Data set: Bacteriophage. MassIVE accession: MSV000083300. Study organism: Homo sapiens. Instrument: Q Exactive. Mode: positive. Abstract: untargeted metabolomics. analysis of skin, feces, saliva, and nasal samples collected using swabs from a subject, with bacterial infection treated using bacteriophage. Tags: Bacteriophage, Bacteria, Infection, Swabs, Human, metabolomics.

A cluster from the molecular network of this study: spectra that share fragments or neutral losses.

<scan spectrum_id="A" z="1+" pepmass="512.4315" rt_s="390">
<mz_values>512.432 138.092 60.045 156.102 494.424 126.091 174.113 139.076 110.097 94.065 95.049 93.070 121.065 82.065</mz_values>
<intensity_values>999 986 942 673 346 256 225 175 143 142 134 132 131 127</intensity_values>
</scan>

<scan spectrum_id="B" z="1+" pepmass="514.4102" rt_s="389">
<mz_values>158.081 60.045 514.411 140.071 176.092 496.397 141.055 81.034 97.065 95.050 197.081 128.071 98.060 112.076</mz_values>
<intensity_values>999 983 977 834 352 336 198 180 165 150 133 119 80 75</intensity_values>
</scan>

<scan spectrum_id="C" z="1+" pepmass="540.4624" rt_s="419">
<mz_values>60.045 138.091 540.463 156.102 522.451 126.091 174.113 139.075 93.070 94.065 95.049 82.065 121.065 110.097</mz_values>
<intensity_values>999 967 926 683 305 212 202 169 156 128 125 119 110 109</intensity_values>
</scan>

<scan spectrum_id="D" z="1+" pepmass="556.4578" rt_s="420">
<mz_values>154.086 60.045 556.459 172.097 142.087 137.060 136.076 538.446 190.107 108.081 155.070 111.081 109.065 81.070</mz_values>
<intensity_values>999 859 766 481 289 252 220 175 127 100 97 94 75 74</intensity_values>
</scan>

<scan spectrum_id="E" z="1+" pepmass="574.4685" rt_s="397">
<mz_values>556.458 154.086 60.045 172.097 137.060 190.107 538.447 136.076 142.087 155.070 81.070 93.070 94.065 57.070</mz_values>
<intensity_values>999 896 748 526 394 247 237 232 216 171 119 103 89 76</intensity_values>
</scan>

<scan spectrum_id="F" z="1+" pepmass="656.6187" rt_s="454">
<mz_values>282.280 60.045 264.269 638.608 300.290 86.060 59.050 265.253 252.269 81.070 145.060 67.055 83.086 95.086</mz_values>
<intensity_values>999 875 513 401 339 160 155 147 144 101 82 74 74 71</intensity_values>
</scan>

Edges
F - A: 144.187 (+C10H24)
C - A: 28.031 (+C2H4)
B - A: 1.979 (+O -CH2)
D - C: 15.995 (+O)
E - C: 34.006 (+H2O2)

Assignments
F: Ion C40H82NO5+, likely [M+H]+ of C40H81NO5; structure open. Class: Sphingolipids.
A: Level 4: C30H57NO5 | [M+H]+.
C: Precursor ion composition C32H62NO5+; no structure assigned.
B: Best ion formula, uncertain: C29H56NO6+.
D: C32H62NO6+ fits the precursor and fragments; [M+H]+ of C32H61NO6. Structure not assigned.
E: Best formula C32H63NO7 as [M+H]+; not identified further.
